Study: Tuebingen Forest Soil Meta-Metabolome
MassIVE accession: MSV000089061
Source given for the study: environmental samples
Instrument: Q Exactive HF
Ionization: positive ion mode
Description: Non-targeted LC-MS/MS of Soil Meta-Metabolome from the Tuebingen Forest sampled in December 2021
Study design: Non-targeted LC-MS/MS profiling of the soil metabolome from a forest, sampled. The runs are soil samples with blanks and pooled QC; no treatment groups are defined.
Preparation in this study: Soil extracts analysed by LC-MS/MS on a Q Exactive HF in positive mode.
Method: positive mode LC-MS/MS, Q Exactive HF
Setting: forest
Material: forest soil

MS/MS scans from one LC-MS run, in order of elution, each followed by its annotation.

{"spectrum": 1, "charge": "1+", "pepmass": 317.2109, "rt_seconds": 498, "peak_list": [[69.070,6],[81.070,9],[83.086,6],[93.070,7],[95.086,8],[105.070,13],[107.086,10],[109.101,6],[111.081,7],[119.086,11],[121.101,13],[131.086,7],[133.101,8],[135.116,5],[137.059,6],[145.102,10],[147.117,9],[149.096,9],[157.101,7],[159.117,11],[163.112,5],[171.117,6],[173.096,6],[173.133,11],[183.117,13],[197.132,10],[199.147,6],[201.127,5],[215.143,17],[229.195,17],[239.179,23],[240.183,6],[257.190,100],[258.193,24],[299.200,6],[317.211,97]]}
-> The ion is C20H29O3+.
Annotated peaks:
  317.211: C20H29O3+ precursor
  299.200: C20H27O2+ (H2O lost)
  257.190: C18H25O+ (C2H4O2 lost)
  239.179: C18H23+ (C2H6O3 lost)
  229.195: C17H25+ (C3H4O3 lost)
  215.143: C15H19O+
  201.127: C14H17O+
  199.147: C15H19+
  197.132: C15H17+
  183.117: C14H15+
  173.133: C13H17+
  173.096: C12H13O+
  171.117: C13H15+
  163.112: C11H15O+
  159.117: C12H15+
  157.101: C12H13+
  149.096: C10H13O+
  147.117: C11H15+
  145.102: C11H13+
  137.059: C8H9O2+
  135.116: C10H15+
  131.086: C10H11+
  119.086: C9H11+
  111.081: C7H11O+
  109.101: C8H13+
  107.086: C8H11+
  105.070: C8H9+
  95.086: C7H11+
  93.070: C7H9+
  83.086: C6H11+
  81.070: C6H9+
  69.070: C5H9+

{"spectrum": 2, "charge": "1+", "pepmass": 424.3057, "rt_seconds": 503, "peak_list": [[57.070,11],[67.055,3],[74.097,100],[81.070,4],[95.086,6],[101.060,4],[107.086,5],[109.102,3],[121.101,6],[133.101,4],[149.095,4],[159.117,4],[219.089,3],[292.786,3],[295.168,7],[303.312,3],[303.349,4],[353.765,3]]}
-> The ion is C24H42NO5+.
Annotated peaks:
  107.086: C8H11+
  95.086: C7H11+
  81.070: C6H9+
  74.097: C4H12N+
  57.070: C4H9+

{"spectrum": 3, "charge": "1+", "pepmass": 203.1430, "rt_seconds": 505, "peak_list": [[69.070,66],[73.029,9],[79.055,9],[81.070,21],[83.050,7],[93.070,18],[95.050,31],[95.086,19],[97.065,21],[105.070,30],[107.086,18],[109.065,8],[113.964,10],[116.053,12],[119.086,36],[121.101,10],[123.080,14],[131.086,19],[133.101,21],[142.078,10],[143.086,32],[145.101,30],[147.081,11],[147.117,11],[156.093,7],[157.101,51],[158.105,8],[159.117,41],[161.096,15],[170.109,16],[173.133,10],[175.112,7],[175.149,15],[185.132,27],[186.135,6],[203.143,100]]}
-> The ion is C14H19O+.
Annotated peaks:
  203.143: C14H19O+ precursor
  185.132: C14H17+ (H2O lost)
  175.149: C13H19+ (CO lost)
  175.112: C12H15O+ (C2H4 lost)
  173.133: C13H17+ (CH2O lost)
  170.109: C13H14+•
  161.096: C11H13O+ (C3H6 lost)
  159.117: C12H15+ (C2H4O lost)
  157.101: C12H13+ (C2H6O lost)
  147.117: C11H15+ (C3H4O lost)
  147.081: C10H11O+ (C4H8 lost)
  145.101: C11H13+ (C3H6O lost)
  143.086: C11H11+ (C3H8O lost)
  142.078: C11H10+•
  131.086: C10H11+ (C4H8O lost)
  123.080: C8H11O+ (C6H8 lost)
  119.086: C9H11+ (C5H8O lost)
  109.065: C7H9O+ (C7H10 lost)
  107.086: C8H11+ (C6H8O lost)
  105.070: C8H9+ (C6H10O lost)
  97.065: C6H9O+
  95.086: C7H11+
  95.050: C6H7O+
  93.070: C7H9+
  83.050: C5H7O+
  81.070: C6H9+
  79.055: C6H7+
  69.070: C5H9+

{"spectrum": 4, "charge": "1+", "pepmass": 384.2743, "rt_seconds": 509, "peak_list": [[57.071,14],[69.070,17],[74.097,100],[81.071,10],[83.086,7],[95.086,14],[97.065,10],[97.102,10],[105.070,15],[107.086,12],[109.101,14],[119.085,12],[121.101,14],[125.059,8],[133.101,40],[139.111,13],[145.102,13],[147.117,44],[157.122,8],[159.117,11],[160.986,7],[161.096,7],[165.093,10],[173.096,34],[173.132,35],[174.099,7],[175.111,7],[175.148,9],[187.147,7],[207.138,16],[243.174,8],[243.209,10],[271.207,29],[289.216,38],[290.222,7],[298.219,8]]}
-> The ion is C21H38NO5+.
Annotated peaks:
  289.216: C19H29O2+ (C2H9NO3 lost)
  271.207: C19H27O+
  207.138: C13H19O2+
  175.148: C13H19+
  175.111: C12H15O+
  173.132: C13H17+
  173.096: C12H13O+
  161.096: C11H13O+
  159.117: C12H15+
  157.122: C9H17O2+
  147.117: C11H15+
  145.102: C11H13+
  139.111: C9H15O+
  119.085: C9H11+
  109.101: C8H13+
  107.086: C8H11+
  105.070: C8H9+
  97.102: C7H13+
  97.065: C6H9O+
  95.086: C7H11+
  83.086: C6H11+
  81.071: C6H9+
  69.070: C5H9+
  57.071: C4H9+

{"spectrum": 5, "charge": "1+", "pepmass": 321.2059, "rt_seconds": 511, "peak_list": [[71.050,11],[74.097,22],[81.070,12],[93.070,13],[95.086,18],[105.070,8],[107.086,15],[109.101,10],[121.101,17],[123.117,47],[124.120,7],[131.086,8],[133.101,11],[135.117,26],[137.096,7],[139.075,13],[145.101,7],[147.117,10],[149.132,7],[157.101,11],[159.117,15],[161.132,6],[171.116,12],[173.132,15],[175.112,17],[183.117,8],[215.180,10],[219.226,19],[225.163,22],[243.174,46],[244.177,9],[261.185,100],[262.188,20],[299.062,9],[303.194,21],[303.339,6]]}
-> Ion C19H29O4+, likely [M+H]+ of C19H28O4; structure open.
Annotated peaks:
  261.185: C17H25O2+ (C2H4O2 lost)
  243.174: C17H23O+ (C2H6O3 lost)
  225.163: C17H21+ (C2H8O4 lost)
  215.180: C16H23+
  175.112: C12H15O+
  173.132: C13H17+
  171.116: C13H15+
  161.132: C12H17+
  159.117: C12H15+
  157.101: C12H13+
  149.132: C11H17+
  147.117: C11H15+
  145.101: C11H13+
  139.075: C8H11O2+
  137.096: C9H13O+
  135.117: C10H15+
  131.086: C10H11+
  123.117: C9H15+
  109.101: C8H13+
  107.086: C8H11+
  105.070: C8H9+
  95.086: C7H11+
  93.070: C7H9+
  81.070: C6H9+
  71.050: C4H7O+

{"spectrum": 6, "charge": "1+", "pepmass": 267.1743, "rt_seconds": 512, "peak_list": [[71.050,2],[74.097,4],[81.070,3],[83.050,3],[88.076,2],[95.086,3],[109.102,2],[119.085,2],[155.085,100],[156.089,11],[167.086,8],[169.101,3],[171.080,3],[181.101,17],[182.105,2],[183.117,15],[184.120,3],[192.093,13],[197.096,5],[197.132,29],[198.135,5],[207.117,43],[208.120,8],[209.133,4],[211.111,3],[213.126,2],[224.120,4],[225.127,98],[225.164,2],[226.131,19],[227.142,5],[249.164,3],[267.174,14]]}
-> The ion is C19H23O+. Possibly formed in the source.
Annotated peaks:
  267.174: C19H23O+ precursor
  225.127: C16H17O+ (C3H6 lost)
  207.117: C16H15+ (C3H8O lost)
  197.132: C15H17+ (C4H6O lost)
  197.096: C14H13O+ (C5H10 lost)
  192.093: C15H12+•
  183.117: C14H15+ (C5H8O lost)
  181.101: C14H13+ (C5H10O lost)
  167.086: C13H11+
  155.085: C12H11+

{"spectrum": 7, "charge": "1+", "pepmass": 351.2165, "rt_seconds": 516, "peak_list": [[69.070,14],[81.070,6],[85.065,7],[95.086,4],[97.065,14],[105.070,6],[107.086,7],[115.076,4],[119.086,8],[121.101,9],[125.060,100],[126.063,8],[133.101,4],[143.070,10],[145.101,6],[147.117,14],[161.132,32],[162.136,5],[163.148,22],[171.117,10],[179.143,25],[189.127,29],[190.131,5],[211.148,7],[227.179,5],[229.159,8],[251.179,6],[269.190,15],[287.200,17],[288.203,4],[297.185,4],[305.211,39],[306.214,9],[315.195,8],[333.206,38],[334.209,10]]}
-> The ion is C20H31O5+.
Annotated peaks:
  333.206: C20H29O4+ (H2O lost)
  305.211: C19H29O3+ (CH2O2 lost)
  297.185: C20H25O2+ (3 H2O lost)
  287.200: C19H27O2+ (CH2O2 + H2O lost)
  269.190: C19H25O+ (CH6O4 lost)
  251.179: C19H23+
  229.159: C16H21O+
  227.179: C17H23+
  189.127: C13H17O+
  179.143: C12H19O+
  171.117: C13H15+
  163.148: C12H19+
  161.132: C12H17+
  147.117: C11H15+
  145.101: C11H13+
  143.070: C7H11O3+
  125.060: C7H9O2+
  119.086: C9H11+
  115.076: C6H11O2+
  107.086: C8H11+
  105.070: C8H9+
  97.065: C6H9O+
  95.086: C7H11+
  85.065: C5H9O+
  81.070: C6H9+
  69.070: C5H9+

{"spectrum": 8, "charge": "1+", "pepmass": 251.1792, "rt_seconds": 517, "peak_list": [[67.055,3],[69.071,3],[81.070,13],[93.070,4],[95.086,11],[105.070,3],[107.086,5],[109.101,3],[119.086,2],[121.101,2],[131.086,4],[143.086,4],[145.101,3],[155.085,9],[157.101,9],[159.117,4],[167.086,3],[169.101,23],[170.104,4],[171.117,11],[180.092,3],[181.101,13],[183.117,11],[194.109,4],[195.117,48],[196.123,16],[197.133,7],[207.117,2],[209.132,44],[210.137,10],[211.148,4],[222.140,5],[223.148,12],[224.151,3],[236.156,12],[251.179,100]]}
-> The ion is C19H23+.
Annotated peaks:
  251.179: C19H23+ precursor
  236.156: C18H20+•
  223.148: C17H19+ (C2H4 lost)
  211.148: C16H19+ (C3H4 lost)
  209.132: C16H17+ (C3H6 lost)
  207.117: C16H15+ (C3H8 lost)
  197.133: C15H17+ (C4H6 lost)
  195.117: C15H15+ (C4H8 lost)
  183.117: C14H15+ (C5H8 lost)
  181.101: C14H13+ (C5H10 lost)
  171.117: C13H15+ (C6H8 lost)
  169.101: C13H13+ (C6H10 lost)
  167.086: C13H11+ (C6H12 lost)
  159.117: C12H15+ (C7H8 lost)
  157.101: C12H13+ (C7H10 lost)
  155.085: C12H11+ (C7H12 lost)
  145.101: C11H13+
  143.086: C11H11+
  131.086: C10H11+
  119.086: C9H11+
  109.101: C8H13+
  107.086: C8H11+
  105.070: C8H9+
  95.086: C7H11+
  93.070: C7H9+
  81.070: C6H9+
  69.071: C5H9+
  67.055: C5H7+

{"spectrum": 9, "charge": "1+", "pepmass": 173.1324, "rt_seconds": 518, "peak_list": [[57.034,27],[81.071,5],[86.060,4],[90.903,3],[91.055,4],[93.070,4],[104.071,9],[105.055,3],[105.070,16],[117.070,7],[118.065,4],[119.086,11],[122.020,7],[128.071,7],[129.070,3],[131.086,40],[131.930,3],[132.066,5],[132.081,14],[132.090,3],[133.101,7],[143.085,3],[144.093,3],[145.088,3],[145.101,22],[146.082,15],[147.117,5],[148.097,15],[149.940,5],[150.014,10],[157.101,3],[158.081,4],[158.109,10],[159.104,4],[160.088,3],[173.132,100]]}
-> The ion is C13H17+.
Annotated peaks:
  173.132: C13H17+ precursor
  158.109: C12H14+•
  157.101: C12H13+ (CH4 lost)
  147.117: C11H15+ (C2H2 lost)
  145.101: C11H13+ (C2H4 lost)
  143.085: C11H11+ (C2H6 lost)
  131.086: C10H11+ (C3H6 lost)
  129.070: C10H9+ (C3H8 lost)
  119.086: C9H11+ (C4H6 lost)
  117.070: C9H9+ (C4H8 lost)
  105.070: C8H9+ (C5H8 lost)
  93.070: C7H9+ (C6H8 lost)
  91.055: C7H7+ (C6H10 lost)
  81.071: C6H9+ (C7H8 lost)

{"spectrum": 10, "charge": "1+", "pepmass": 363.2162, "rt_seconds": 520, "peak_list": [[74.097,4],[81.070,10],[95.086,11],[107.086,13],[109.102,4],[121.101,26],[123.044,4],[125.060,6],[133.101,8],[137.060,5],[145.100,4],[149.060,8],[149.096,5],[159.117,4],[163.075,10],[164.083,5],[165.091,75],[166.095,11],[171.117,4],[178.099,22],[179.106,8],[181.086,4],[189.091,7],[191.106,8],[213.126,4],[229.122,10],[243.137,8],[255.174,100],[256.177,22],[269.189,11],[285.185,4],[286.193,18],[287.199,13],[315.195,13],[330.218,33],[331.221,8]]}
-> Ion C21H31O5+, likely [M+H]+ of C21H30O5; structure open.
Annotated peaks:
  315.195: C20H27O3+ (CH4O2 lost)
  286.193: C19H26O2+•
  285.185: C19H25O2+ (C2H6O3 lost)
  255.174: C18H23O+
  243.137: C16H19O2+
  229.122: C15H17O2+
  191.106: C12H15O2+
  189.091: C12H13O2+
  181.086: C10H13O3+
  179.106: C11H15O2+
  178.099: C11H14O2+•
  171.117: C13H15+
  165.091: C10H13O2+
  163.075: C10H11O2+
  159.117: C12H15+
  149.096: C10H13O+
  149.060: C9H9O2+
  137.060: C8H9O2+
  125.060: C7H9O2+
  123.044: C7H7O2+
  107.086: C8H11+
  95.086: C7H11+
  81.070: C6H9+

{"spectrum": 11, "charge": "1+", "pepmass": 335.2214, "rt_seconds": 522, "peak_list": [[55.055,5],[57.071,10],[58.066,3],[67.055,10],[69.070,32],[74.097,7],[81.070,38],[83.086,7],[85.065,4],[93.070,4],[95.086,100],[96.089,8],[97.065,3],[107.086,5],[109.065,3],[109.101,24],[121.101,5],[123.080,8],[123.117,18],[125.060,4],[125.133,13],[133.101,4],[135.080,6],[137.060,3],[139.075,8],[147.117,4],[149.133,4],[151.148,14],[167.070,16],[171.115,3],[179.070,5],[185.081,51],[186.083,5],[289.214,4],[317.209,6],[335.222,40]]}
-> Ion C20H31O4+, likely [M+H]+ of C20H30O4; structure open.
Annotated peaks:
  335.222: C20H31O4+ precursor
  185.081: C9H13O4+
  179.070: C10H11O3+
  167.070: C9H11O3+
  151.148: C11H19+
  139.075: C8H11O2+
  135.080: C9H11O+
  125.133: C9H17+
  123.117: C9H15+
  123.080: C8H11O+
  109.101: C8H13+
  107.086: C8H11+
  95.086: C7H11+
  83.086: C6H11+
  81.070: C6H9+
  69.070: C5H9+
  67.055: C5H7+
  57.071: C4H9+
  55.055: C4H7+

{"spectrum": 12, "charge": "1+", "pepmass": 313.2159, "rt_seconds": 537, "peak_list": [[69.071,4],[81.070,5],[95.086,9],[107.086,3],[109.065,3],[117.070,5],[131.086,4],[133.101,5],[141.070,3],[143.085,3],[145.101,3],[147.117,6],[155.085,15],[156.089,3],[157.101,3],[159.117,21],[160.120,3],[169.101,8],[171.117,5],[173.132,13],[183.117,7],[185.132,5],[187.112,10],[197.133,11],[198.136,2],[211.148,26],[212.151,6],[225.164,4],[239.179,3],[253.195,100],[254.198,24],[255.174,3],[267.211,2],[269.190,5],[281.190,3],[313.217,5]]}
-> The ion is C21H29O2+.
Annotated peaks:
  313.217: C21H29O2+ precursor
  269.190: C19H25O+ (C2H4O lost)
  253.195: C19H25+ (C2H4O2 lost)
  225.164: C17H21+ (C4H8O2 lost)
  211.148: C16H19+
  197.133: C15H17+
  187.112: C13H15O+
  185.132: C14H17+
  183.117: C14H15+
  173.132: C13H17+
  171.117: C13H15+
  169.101: C13H13+
  159.117: C12H15+
  155.085: C12H11+
  147.117: C11H15+
  131.086: C10H11+
  117.070: C9H9+
  95.086: C7H11+
  81.070: C6H9+
  69.071: C5H9+

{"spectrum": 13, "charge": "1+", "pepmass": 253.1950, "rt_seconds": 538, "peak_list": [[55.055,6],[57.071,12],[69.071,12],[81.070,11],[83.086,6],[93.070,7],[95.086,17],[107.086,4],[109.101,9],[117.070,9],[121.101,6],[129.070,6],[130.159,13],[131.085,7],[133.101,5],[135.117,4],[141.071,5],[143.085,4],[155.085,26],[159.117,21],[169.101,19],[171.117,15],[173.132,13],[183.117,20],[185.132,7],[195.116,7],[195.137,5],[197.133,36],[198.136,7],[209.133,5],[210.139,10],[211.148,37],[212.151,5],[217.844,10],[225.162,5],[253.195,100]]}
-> The ion is C19H25+.
Annotated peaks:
  253.195: C19H25+ precursor
  211.148: C16H19+ (C3H6 lost)
  209.133: C16H17+ (C3H8 lost)
  197.133: C15H17+ (C4H8 lost)
  185.132: C14H17+ (C5H8 lost)
  183.117: C14H15+ (C5H10 lost)
  173.132: C13H17+ (C6H8 lost)
  171.117: C13H15+ (C6H10 lost)
  169.101: C13H13+ (C6H12 lost)
  159.117: C12H15+ (C7H10 lost)
  155.085: C12H11+ (C7H14 lost)
  143.085: C11H11+
  141.071: C11H9+
  135.117: C10H15+
  131.085: C10H11+
  129.070: C10H9+
  117.070: C9H9+
  109.101: C8H13+
  107.086: C8H11+
  95.086: C7H11+
  93.070: C7H9+
  83.086: C6H11+
  81.070: C6H9+
  69.071: C5H9+
  57.071: C4H9+
  55.055: C4H7+

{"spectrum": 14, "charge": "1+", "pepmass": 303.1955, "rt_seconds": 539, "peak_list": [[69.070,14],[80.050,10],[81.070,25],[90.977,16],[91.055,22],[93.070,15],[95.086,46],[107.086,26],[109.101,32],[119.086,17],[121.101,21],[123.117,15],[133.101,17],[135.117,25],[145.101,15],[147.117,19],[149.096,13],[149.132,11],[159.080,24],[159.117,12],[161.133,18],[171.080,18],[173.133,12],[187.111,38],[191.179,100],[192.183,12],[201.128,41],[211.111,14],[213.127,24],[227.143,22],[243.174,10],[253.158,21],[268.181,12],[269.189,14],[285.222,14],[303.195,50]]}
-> The ion is C19H27O3+.
Annotated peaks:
  303.195: C19H27O3+ precursor
  253.158: C18H21O+ (CH6O2 lost)
  243.174: C17H23O+ (C2H4O2 lost)
  227.143: C16H19O+ (C3H8O2 lost)
  213.127: C15H17O+ (C4H10O2 lost)
  201.128: C14H17O+
  191.179: C14H23+
  187.111: C13H15O+
  173.133: C13H17+
  171.080: C12H11O+
  161.133: C12H17+
  159.117: C12H15+
  159.080: C11H11O+
  149.132: C11H17+
  149.096: C10H13O+
  147.117: C11H15+
  145.101: C11H13+
  135.117: C10H15+
  123.117: C9H15+
  119.086: C9H11+
  109.101: C8H13+
  107.086: C8H11+
  95.086: C7H11+
  93.070: C7H9+
  91.055: C7H7+
  81.070: C6H9+
  69.070: C5H9+

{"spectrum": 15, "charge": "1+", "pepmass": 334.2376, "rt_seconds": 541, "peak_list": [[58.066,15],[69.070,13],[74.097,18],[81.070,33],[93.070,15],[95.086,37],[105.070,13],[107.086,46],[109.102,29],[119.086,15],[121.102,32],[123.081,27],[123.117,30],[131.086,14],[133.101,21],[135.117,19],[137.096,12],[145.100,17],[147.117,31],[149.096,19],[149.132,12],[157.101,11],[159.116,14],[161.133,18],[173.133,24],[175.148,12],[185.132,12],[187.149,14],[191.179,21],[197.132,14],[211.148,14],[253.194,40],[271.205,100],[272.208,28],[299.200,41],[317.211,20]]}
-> Ion C20H32NO3+, likely [M+NH4]+ of C20H28O3; structure open.
Annotated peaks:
  317.211: C20H29O3+ (NH3 lost)
  299.200: C20H27O2+ (H2O + NH3 lost)
  271.205: C19H27O+ (CH5NO2 lost)
  191.179: C14H23+
  187.149: C14H19+
  185.132: C14H17+
  175.148: C13H19+
  173.133: C13H17+
  161.133: C12H17+
  159.116: C12H15+
  157.101: C12H13+
  149.132: C11H17+
  149.096: C10H13O+
  147.117: C11H15+
  137.096: C9H13O+
  135.117: C10H15+
  131.086: C10H11+
  123.117: C9H15+
  123.081: C8H11O+
  119.086: C9H11+
  109.102: C8H13+
  107.086: C8H11+
  105.070: C8H9+
  95.086: C7H11+
  93.070: C7H9+
  81.070: C6H9+
  69.070: C5H9+

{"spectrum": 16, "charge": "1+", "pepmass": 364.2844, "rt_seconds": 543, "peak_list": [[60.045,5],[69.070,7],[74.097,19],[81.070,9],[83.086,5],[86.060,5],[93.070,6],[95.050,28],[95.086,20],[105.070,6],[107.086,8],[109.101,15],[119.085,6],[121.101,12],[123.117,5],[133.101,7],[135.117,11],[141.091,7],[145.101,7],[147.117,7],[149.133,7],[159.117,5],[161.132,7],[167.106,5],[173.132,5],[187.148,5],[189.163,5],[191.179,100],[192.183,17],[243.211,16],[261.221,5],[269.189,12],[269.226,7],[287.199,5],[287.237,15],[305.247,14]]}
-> Ion C22H38NO3+, likely [M+NH4]+ of C22H34O3; structure open.
Annotated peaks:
  287.237: C20H31O+ (C2H7NO2 lost)
  269.189: C19H25O+ (C3H13NO2 lost)
  261.221: C18H29O+
  243.211: C18H27+
  191.179: C14H23+
  189.163: C14H21+
  187.148: C14H19+
  173.132: C13H17+
  167.106: C10H15O2+
  161.132: C12H17+
  159.117: C12H15+
  149.133: C11H17+
  147.117: C11H15+
  145.101: C11H13+
  141.091: C8H13O2+
  135.117: C10H15+
  123.117: C9H15+
  119.085: C9H11+
  109.101: C8H13+
  107.086: C8H11+
  105.070: C8H9+
  95.086: C7H11+
  95.050: C6H7O+
  93.070: C7H9+
  83.086: C6H11+
  81.070: C6H9+
  69.070: C5H9+

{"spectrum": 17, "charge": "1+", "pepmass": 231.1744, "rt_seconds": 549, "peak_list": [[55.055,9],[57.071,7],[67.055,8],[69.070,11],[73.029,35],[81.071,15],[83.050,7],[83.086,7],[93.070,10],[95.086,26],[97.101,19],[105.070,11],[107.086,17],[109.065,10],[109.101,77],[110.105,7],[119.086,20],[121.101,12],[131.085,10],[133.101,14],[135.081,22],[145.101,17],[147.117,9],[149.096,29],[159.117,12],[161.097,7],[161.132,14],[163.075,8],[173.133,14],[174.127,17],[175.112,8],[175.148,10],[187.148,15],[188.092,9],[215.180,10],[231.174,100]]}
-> The ion is C16H23O+.
Annotated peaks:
  231.174: C16H23O+ precursor
  187.148: C14H19+ (C2H4O lost)
  175.148: C13H19+ (C3H4O lost)
  175.112: C12H15O+ (C4H8 lost)
  173.133: C13H17+ (C3H6O lost)
  161.132: C12H17+ (C4H6O lost)
  161.097: C11H13O+ (C5H10 lost)
  159.117: C12H15+ (C4H8O lost)
  149.096: C10H13O+ (C6H10 lost)
  147.117: C11H15+ (C5H8O lost)
  145.101: C11H13+ (C5H10O lost)
  135.081: C9H11O+ (C7H12 lost)
  131.085: C10H11+
  119.086: C9H11+
  109.101: C8H13+
  109.065: C7H9O+
  107.086: C8H11+
  105.070: C8H9+
  97.101: C7H13+
  95.086: C7H11+
  93.070: C7H9+
  83.086: C6H11+
  83.050: C5H7O+
  81.071: C6H9+
  69.070: C5H9+
  67.055: C5H7+
  57.071: C4H9+
  55.055: C4H7+

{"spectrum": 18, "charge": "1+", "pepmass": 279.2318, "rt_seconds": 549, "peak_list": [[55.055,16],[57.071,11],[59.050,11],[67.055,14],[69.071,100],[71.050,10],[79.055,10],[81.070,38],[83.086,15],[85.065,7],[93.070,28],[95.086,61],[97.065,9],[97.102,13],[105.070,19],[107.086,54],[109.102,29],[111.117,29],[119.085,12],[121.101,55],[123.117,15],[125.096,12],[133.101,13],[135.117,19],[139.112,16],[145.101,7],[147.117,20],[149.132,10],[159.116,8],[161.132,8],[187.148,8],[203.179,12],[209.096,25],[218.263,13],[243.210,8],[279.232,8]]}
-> The ion is C18H31O2+.
Annotated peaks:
  279.232: C18H31O2+ precursor
  203.179: C15H23+ (C3H8O2 lost)
  161.132: C12H17+
  149.132: C11H17+
  147.117: C11H15+
  145.101: C11H13+
  139.112: C9H15O+
  135.117: C10H15+
  125.096: C8H13O+
  123.117: C9H15+
  119.085: C9H11+
  111.117: C8H15+
  109.102: C8H13+
  107.086: C8H11+
  105.070: C8H9+
  97.102: C7H13+
  97.065: C6H9O+
  95.086: C7H11+
  93.070: C7H9+
  85.065: C5H9O+
  83.086: C6H11+
  81.070: C6H9+
  79.055: C6H7+
  71.050: C4H7O+
  69.071: C5H9+
  67.055: C5H7+
  59.050: C3H7O+
  57.071: C4H9+
  55.055: C4H7+
